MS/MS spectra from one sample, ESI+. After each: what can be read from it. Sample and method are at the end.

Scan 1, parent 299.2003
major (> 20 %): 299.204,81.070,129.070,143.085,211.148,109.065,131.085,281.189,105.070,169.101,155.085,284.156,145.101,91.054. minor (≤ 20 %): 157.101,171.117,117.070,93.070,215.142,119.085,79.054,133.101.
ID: Unassigned. Retention 7.5 min.

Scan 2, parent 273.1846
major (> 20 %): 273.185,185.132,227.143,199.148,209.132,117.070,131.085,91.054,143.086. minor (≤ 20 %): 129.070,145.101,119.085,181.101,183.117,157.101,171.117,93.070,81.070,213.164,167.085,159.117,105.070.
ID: Ion formula C18H25O2+; adduct and structure open. Confidence 1.00. Retention 7.6 min.
Peaks:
273.185: precursor
227.143: C16H19O+
213.164: C16H21+
209.132: C16H17+
199.148: C15H19+
185.132: C14H17+
183.117: C14H15+
171.117: C13H15+
159.117: C12H15+
157.101: C12H13+
143.086: C11H11+
131.085: C10H11+
129.070: C10H9+
119.085: C9H11+
117.070: C9H9+
105.070: C8H9+
93.070: C7H9+
91.054: C7H7+
81.070: C6H9+

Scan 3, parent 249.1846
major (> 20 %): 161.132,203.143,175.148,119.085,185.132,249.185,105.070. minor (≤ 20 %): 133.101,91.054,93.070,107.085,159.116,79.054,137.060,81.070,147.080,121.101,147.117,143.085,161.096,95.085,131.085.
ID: C16H25O2+; most likely C16H24O2 as [M+H]+. No structure assigned. Confidence 0.79. Retention 7.4 min.
Peaks:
249.185: precursor
203.143: C14H19O+
185.132: C14H17+
175.148: C13H19+
161.132: C12H17+
161.096: C11H13O+
159.116: C12H15+
147.117: C11H15+
147.080: C10H11O+
137.060: C8H9O2+
133.101: C10H13+
131.085: C10H11+
121.101: C9H13+
119.085: C9H11+
107.085: C8H11+
105.070: C8H9+
95.085: C7H11+
93.070: C7H9+
91.054: C7H7+
81.070: C6H9+
79.054: C6H7+

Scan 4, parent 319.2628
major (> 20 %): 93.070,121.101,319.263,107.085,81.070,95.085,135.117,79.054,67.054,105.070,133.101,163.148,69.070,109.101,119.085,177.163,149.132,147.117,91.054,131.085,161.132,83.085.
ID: Ion formula C21H35O2+; adduct and structure open. Confidence 1.00. Retention 7.7 min.
Peaks:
319.263: precursor
177.163: C13H21+
163.148: C12H19+
161.132: C12H17+
149.132: C11H17+
147.117: C11H15+
135.117: C10H15+
133.101: C10H13+
131.085: C10H11+
121.101: C9H13+
119.085: C9H11+
109.101: C8H13+
107.085: C8H11+
105.070: C8H9+
95.085: C7H11+
93.070: C7H9+
91.054: C7H7+
83.085: C6H11+
81.070: C6H9+
79.054: C6H7+
69.070: C5H9+
67.054: C5H7+

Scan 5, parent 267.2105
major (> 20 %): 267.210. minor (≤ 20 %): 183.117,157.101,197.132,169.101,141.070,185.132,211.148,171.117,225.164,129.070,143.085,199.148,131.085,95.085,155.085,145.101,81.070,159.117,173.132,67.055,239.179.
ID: Ion formula C20H27+; adduct and structure open. Confidence 1.00. Retention 7.5 min.
Peaks:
267.210: precursor
239.179: C18H23+
225.164: C17H21+
211.148: C16H19+
199.148: C15H19+
197.132: C15H17+
185.132: C14H17+
183.117: C14H15+
173.132: C13H17+
171.117: C13H15+
169.101: C13H13+
159.117: C12H15+
157.101: C12H13+
155.085: C12H11+
143.085: C11H11+
141.070: C11H9+
131.085: C10H11+
129.070: C10H9+
95.085: C7H11+
81.070: C6H9+
67.055: C5H7+

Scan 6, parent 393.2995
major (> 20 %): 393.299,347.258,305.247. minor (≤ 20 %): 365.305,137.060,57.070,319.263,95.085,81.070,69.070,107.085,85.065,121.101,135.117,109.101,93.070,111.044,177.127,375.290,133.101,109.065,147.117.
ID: Ion formula C24H41O4+; adduct and structure open. Confidence 0.92. Retention 7.7 min.
Peaks:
393.299: precursor
375.290: C24H39O3+
365.305: C23H41O3+
347.258: C22H35O3+
319.263: C21H35O2+
305.247: C20H33O2+
177.127: C12H17O+
147.117: C11H15+
137.060: C8H9O2+
135.117: C10H15+
133.101: C10H13+
121.101: C9H13+
111.044: C6H7O2+
109.101: C8H13+
109.065: C7H9O+
107.085: C8H11+
95.085: C7H11+
93.070: C7H9+
85.065: C5H9O+
81.070: C6H9+
69.070: C5H9+
57.070: C4H9+

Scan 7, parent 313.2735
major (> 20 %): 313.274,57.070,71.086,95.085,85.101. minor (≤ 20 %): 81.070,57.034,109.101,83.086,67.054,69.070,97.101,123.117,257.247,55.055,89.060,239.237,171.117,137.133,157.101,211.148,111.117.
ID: Ion formula C19H37O3+; adduct and structure open. Likely class: Glycerolipids. Confidence 1.00. Retention 7.7 min.
Peaks:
313.274: precursor
257.247: C16H33O2+
239.237: C16H31O+
137.133: C10H17+
123.117: C9H15+
111.117: C8H15+
109.101: C8H13+
97.101: C7H13+
95.085: C7H11+
85.101: C6H13+
83.086: C6H11+
81.070: C6H9+
71.086: C5H11+
69.070: C5H9+
67.054: C5H7+
57.070: C4H9+
57.034: C3H5O+
55.055: C4H7+

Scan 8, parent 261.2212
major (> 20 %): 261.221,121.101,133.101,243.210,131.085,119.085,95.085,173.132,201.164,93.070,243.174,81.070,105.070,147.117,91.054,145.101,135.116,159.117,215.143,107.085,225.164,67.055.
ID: Ion formula C18H29O+; adduct and structure open. Likely class: Fatty Acyls. Confidence 1.00. Retention 7.5 min.
Peaks:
261.221: precursor
243.210: C18H27+
201.164: C15H21+
173.132: C13H17+
159.117: C12H15+
147.117: C11H15+
135.116: C10H15+
133.101: C10H13+
131.085: C10H11+
121.101: C9H13+
119.085: C9H11+
107.085: C8H11+
105.070: C8H9+
95.085: C7H11+
93.070: C7H9+
91.054: C7H7+
81.070: C6H9+
67.055: C5H7+

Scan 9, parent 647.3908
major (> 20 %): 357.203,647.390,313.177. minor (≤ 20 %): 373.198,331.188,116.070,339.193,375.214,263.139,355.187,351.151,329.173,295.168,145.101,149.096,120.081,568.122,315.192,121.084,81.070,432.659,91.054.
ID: Unassigned. Retention 7.5 min.

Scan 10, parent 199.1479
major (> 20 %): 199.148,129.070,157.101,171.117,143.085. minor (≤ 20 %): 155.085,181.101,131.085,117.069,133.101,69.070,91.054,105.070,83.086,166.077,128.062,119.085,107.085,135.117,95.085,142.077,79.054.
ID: Ion formula C15H19+; adduct and structure open. Confidence 1.00. Retention 7.4 min.
Peaks:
199.148: precursor
171.117: C13H15+
157.101: C12H13+
155.085: C12H11+
143.085: C11H11+
133.101: C10H13+
131.085: C10H11+
129.070: C10H9+
119.085: C9H11+
117.069: C9H9+
107.085: C8H11+
105.070: C8H9+
91.054: C7H7+
83.086: C6H11+
69.070: C5H9+

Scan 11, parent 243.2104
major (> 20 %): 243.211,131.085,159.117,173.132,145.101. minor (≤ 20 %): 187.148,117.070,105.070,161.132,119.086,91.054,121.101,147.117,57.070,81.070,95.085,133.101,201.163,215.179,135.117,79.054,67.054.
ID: Ion formula C18H27+; adduct and structure open. Confidence 1.00. Retention 7.8 min.
Peaks:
243.211: precursor
215.179: C16H23+
201.163: C15H21+
187.148: C14H19+
173.132: C13H17+
161.132: C12H17+
159.117: C12H15+
147.117: C11H15+
135.117: C10H15+
133.101: C10H13+
131.085: C10H11+
121.101: C9H13+
119.086: C9H11+
117.070: C9H9+
105.070: C8H9+
95.085: C7H11+
91.054: C7H7+
81.070: C6H9+
79.054: C6H7+
67.054: C5H7+
57.070: C4H9+

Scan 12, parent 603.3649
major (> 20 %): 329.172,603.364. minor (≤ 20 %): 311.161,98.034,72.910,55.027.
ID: No confident match or formula. Retention 7.7 min.

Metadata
Source given for the study: environmental samples
Mass spectrometer: Q Exactive
Method: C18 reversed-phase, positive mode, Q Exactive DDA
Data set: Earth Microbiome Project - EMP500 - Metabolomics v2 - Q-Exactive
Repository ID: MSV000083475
